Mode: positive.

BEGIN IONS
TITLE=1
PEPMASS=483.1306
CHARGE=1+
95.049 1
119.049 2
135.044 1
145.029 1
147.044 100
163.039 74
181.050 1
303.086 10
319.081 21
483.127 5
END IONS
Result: The ion is C25H23O10+. Confidence 1.00. RT 314 s.

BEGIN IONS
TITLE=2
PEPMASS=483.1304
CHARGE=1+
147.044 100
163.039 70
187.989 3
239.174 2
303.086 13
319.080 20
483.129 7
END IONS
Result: The ion is C25H23O10+. Confidence 1.00. RT 321 s.

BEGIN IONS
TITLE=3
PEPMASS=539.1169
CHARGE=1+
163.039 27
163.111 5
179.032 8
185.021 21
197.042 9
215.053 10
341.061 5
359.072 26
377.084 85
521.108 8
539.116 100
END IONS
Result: Putatively Isochlorogenic acid A (C25H24O12, [M+Na]+): O=C(C=Cc1ccc(O)c(O)c1)OC1CC(O)(C(=O)O)CC(OC(=O)C=Cc2ccc(O)c(O)c2)C1O. RT 283 s.

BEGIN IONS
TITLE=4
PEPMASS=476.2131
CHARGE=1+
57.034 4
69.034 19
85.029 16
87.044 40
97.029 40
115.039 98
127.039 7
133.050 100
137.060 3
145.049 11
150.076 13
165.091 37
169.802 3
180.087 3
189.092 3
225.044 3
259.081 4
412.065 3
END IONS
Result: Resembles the [M+NH4]+ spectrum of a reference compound (CC(C)=CCc1cc(OC2OC(COC3OCC(O)(CO)C3O)C(O)C(O)C2O)ccc1O, m/z 490.2283); the precursor differs by -CH2. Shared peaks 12, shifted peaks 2. Likely C21H30O11, observed as [M+NH4]+. Suggests one CH2 fewer (demethylated form or lower homolog). Treat the relationship as a lead only. RT 293 s.

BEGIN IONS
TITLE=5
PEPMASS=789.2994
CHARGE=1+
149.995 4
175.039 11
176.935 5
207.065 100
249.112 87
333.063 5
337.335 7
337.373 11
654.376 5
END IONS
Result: Likely formula C39H48O17 ([M+H]+, ion C39H49O17+). Confidence 0.97. RT 314 s.
Structure candidates for C39H48O17 [M+H]+, most likely first: COc1cc(C=CC(=O)OCC2OC(OCC3C(CO)Cc4cc(OC)c(O)c(OC)c4C3c3cc(OC)c(O)c(OC)c3)C(O)C(O)C2O)cc(OC)c1O, p=48% | COc1cc(C=CC(=O)OCC2OC(OCC3C(Cc4cc(OC)c(O)c(OC)c4)COC3c3cc(OC)c(O)c(OC)c3)C(O)C(O)C2O)cc(OC)c1O, p=6% | COc1cc(C=CC(=O)OCC2OC(OCC3C(OC)Cc4cc(OC)c(O)c(OC)c4C3c3cc(OC)c(O)c(OC)c3)C(O)C(O)C2O)cc(OC)c1O, p=6% | other, p=40%

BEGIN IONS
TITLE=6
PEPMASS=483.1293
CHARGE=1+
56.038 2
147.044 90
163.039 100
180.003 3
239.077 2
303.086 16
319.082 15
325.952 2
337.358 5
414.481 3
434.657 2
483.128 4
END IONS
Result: The ion is C25H23O10+. Confidence 1.00. RT 313 s.

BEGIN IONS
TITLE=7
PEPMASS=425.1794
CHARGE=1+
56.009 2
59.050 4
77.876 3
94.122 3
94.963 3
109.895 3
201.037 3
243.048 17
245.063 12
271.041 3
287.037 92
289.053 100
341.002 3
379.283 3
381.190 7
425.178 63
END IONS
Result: Likely formula C19H30O9 ([M+Na]+, ion C19H30NaO9+). Confidence 0.97. RT 362 s.
Structure candidates for C19H30O9 [M+Na]+, most likely first: C=CC(C)(CCC=C(C)C)OC1OC(COC(=O)CC(=O)O)C(O)C(O)C1O, p=49% | CC(C)=CCCC(C)=CCOC1OC(COC(=O)CC(=O)O)C(O)C(O)C1O, p=18% | other, p=33%

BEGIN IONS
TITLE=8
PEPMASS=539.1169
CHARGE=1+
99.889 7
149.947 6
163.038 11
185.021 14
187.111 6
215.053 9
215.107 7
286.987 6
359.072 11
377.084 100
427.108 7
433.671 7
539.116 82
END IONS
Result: Formula C25H24O12, ion [M+Na]+. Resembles Isochlorogenic acid A (Oc1cc(C=CC(=O)OC2CC(O)(C(=O)O)CC(OC(=O)C=Cc3ccc(O)c(O)c3)C2O)ccc1O) but not peak for peak; possibly an isomer. RT 296 s.

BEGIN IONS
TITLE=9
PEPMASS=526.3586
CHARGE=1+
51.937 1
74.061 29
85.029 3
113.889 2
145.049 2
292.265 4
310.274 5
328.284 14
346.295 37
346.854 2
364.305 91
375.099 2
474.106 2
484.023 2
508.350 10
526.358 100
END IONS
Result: Likely formula C25H51NO10 ([M+H]+, ion C25H52NO10+). Confidence 0.91. RT 253 s.

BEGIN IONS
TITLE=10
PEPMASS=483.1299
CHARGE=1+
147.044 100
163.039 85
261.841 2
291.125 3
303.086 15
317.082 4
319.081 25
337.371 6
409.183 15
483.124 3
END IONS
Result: The ion is C25H23O10+. Confidence 1.00. RT 320 s.

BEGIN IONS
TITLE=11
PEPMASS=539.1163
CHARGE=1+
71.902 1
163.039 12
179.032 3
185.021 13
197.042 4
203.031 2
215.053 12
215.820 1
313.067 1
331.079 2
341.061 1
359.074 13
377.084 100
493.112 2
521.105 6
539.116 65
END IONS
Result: Level 2: Isochlorogenic acid A | C25H24O12 | [M+Na]+ | O=C(C=Cc1ccc(O)c(O)c1)OC1CC(O)(C(=O)O)CC(OC(=O)C=Cc2ccc(O)c(O)c2)C1O. RT 293 s.

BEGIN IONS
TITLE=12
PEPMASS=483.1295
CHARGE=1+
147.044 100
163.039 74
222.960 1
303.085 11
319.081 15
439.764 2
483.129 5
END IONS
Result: The ion is C25H23O10+. Confidence 1.00. RT 318 s.

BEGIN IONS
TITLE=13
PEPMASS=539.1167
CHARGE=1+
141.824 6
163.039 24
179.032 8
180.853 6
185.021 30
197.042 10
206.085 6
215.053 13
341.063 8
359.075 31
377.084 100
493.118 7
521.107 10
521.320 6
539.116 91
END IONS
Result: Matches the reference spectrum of Isochlorogenic acid A. Formula C25H24O12, ion [M+Na]+, structure C(=Cc1ccc(O)c(O)c1)C(=O)OC1CC(O)(C(=O)O)CC(OC(=O)C=Cc2ccc(O)c(O)c2)C1O. RT 284 s.

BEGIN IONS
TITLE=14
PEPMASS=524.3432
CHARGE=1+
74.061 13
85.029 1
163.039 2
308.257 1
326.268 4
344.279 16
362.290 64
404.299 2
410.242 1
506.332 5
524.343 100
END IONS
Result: The ion is C25H50NO10+. Confidence 0.98. RT 250 s.

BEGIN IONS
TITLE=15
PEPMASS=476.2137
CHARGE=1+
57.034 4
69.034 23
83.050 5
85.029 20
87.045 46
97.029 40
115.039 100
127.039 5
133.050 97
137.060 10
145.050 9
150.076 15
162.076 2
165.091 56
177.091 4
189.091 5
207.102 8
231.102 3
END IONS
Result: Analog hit: a known compound | CC(C)=CCc1cc(OC2OC(COC3OCC(O)(CO)C3O)C(O)C(O)C2O)ccc1O | [M+NH4]+ | delta -14.0157 | -CH2. 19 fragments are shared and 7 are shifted. Formula C21H30O11, [M+NH4]+. Most simply one CH2 fewer (demethylated form or lower homolog), position undetermined. The scaffold is a hypothesis. RT 296 s.

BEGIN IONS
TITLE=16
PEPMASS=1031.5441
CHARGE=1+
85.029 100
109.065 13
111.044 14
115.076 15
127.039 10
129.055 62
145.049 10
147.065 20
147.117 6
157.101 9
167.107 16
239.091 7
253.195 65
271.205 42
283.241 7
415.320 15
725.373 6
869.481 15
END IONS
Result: The ion is C51H83O21+. Class: Steroids and steroid derivatives. Confidence 1.00. RT 302 s.
Structure candidates, most likely first: Protodioscin, CC(CCC1(O)OC2CC3C4CC=C5CC(OC6OC(CO)C(OC7OC(C)C(O)C(O)C7O)C(O)C6OC6OC(C)C(O)C(O)C6O)CCC5(C)C4CCC3(C)C2C1C)COC1OC(CO)C(O)C(O)C1O as [M+H-H2O]+, p=29% | Pseudoprotodioscin, CC1=C(CCC(C)COC2OC(CO)C(O)C(O)C2O)OC2CC3C4CC=C5CC(OC6OC(CO)C(OC7OC(C)C(O)C(O)C7O)C(O)C6OC6OC(C)C(O)C(O)C6O)CCC5(C)C4CCC3(C)C12 as [M+H]+, p=6% | CC(CCC1(O)OC2CC3C4CC=C5CC(OC6OC(CO)C(O)C(OC7OC(C)C(O)C(O)C7O)C6OC6OC(C)C(O)C(O)C6O)CCC5(C)C4CCC3(C)C2C1C)COC1OC(CO)C(O)C(O)C1O as [M+H-H2O]+, p=4% | other, p=61%

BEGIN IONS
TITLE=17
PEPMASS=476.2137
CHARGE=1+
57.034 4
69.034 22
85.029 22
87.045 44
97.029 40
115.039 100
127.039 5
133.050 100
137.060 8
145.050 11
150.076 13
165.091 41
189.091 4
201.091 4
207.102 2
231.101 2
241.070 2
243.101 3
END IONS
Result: Level 3: related to the [M+NH4]+ ion of a known compound, CC(C)=CCc1cc(OC2OC(COC3OCC(O)(CO)C3O)C(O)C(O)C2O)ccc1O, with -CH2 (-14.0157 Da). 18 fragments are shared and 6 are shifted. That gives C21H30O11 ([M+NH4]+). Suggests one CH2 fewer (demethylated form or lower homolog). The link is tentative. RT 290 s.

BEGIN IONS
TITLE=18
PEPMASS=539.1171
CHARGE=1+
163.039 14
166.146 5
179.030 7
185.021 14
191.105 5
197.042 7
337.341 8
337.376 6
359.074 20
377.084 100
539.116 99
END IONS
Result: Level 2: Isochlorogenic acid A | C25H24O12 | [M+Na]+ | c1cc(O)c(O)cc1C=CC(=O)OC1CC(O)(C(=O)O)CC(OC(=O)C=Cc2ccc(O)c(O)c2)C1O. RT 300 s.

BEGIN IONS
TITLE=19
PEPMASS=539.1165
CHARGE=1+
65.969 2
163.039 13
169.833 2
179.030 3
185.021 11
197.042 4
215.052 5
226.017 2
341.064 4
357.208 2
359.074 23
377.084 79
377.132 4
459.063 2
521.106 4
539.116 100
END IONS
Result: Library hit: Isochlorogenic acid A; C25H24O12; [M+Na]+; O=C(C=Cc1ccc(O)c(O)c1)OC1CC(O)(C(=O)O)CC(OC(=O)C=Cc2ccc(O)c(O)c2)C1O. RT 298 s.

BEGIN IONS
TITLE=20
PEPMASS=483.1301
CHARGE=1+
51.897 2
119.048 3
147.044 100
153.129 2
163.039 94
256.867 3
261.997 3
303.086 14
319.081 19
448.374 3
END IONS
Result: The ion is C25H23O10+. Confidence 1.00. RT 319 s.

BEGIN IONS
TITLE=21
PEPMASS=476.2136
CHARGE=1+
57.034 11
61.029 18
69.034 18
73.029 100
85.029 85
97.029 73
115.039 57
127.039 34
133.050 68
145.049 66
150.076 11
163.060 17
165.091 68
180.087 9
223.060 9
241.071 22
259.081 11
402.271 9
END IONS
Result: Likely formula C21H30O11 ([M+NH4]+, ion C21H34NO11+). Confidence 0.98. RT 284 s.
Structure candidates for C21H30O11 [M+NH4]+, most likely first: Gein, C=CCc1ccc(OC2OC(COC3OCC(O)C(O)C3O)C(O)C(O)C2O)c(OC)c1, p=44% | other, p=56%

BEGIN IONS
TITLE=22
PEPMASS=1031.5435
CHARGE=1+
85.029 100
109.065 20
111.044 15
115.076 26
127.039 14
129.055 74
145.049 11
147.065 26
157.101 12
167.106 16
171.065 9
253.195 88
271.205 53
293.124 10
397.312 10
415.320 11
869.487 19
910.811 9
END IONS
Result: The ion is C51H83O21+. Confidence 1.00. RT 304 s.

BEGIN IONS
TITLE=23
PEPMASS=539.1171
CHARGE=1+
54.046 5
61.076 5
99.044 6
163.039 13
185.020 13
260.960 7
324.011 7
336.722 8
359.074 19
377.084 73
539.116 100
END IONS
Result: [M+Na]+ of C25H24O12: Isochlorogenic acid A, O=C(C=Cc1ccc(O)c(O)c1)OC1CC(O)(C(=O)O)CC(OC(=O)C=Cc2ccc(O)c(O)c2)C1O, or an isomer much like it. Confidence 0.90. RT 301 s.
Structure candidates for C25H24O12 [M+Na]+, most likely first: Isochlorogenic acid A, O=C(C=Cc1ccc(O)c(O)c1)OC1CC(O)(C(=O)O)CC(OC(=O)C=Cc2ccc(O)c(O)c2)C1O, p=36% | 3,4-di-O-caffeoylquinic acid, O=C(C=Cc1ccc(O)c(O)c1)OC1CC(O)(C(=O)O)CC(O)C1OC(=O)C=Cc1ccc(O)c(O)c1, p=10% | Cynarin, O=C(C=Cc1ccc(O)c(O)c1)OC1CC(OC(=O)C=Cc2ccc(O)c(O)c2)(C(=O)O)CC(O)C1O, p=8% | 1,4-Dicaffeoylquinic acid, O=C(C=Cc1ccc(O)c(O)c1)OC1C(O)CC(OC(=O)C=Cc2ccc(O)c(O)c2)(C(=O)O)CC1O, p=4% | other, p=42%

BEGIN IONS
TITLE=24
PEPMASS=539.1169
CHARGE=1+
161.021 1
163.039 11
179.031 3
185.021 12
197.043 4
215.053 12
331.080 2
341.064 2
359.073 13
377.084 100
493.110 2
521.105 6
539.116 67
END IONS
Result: [M+Na]+ of Isochlorogenic acid A (C25H24O12); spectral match. O=C(C=Cc1ccc(O)c(O)c1)OC1CC(O)(C(=O)O)CC(OC(=O)C=Cc2ccc(O)c(O)c2)C1O. RT 292 s.

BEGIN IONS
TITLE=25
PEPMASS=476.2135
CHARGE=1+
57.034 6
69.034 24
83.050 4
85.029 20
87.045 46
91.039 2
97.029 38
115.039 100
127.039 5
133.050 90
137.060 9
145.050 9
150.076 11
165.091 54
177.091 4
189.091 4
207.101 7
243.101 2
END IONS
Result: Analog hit: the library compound | CC(C)=CCc1cc(OC2OC(COC3OCC(O)(CO)C3O)C(O)C(O)C2O)ccc1O | [M+NH4]+ | delta -14.0157 | -CH2. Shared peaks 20, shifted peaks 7. Formula C21H30O11, [M+NH4]+. Suggests one CH2 fewer (demethylated form or lower homolog). The scaffold is a hypothesis. RT 295 s.

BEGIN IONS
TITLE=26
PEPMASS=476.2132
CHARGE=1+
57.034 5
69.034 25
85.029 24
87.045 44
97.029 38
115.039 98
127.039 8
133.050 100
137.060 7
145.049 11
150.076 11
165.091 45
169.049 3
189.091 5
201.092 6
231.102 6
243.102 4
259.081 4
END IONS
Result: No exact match. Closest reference: Darendoside A, OCC1OC(OCCc2ccc(O)cc2)C(OC2OCC(O)(CO)C2O)C(O)C1O ([M+NH4]+ 450.1970), shifted by +26.0157 (+C2H2). (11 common, 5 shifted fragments) So [M+NH4]+ of C21H30O11. Suggests C2H2 more (two carbons and a double bond). Treat the relationship as a lead only. RT 291 s.

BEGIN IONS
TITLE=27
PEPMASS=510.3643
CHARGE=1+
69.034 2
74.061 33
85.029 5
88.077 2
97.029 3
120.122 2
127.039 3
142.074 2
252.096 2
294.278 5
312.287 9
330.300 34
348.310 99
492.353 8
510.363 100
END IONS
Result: Best ion formula, uncertain: C25H52NO9+. Confidence 0.63. RT 303 s.

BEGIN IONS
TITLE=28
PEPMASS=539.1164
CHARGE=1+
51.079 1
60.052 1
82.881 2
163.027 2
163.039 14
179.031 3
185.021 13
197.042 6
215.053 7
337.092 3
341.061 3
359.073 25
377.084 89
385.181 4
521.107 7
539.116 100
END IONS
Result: Putatively Isochlorogenic acid A (C25H24O12, [M+Na]+): O=C(C=Cc1ccc(O)c(O)c1)OC1CC(O)(C(=O)O)CC(OC(=O)C=Cc2ccc(O)c(O)c2)C1O No standard was run, so an isomer is possible. RT 297 s.

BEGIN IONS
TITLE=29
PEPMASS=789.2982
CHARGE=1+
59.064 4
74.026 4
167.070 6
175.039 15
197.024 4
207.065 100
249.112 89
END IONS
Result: The ion is C39H49O17+. Confidence 1.00. RT 321 s.

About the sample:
Source: Caryota urens
Acquired on: Orbitrap Fusion
Material: leaf
Setting: botanical garden, adult live plants
Dataset: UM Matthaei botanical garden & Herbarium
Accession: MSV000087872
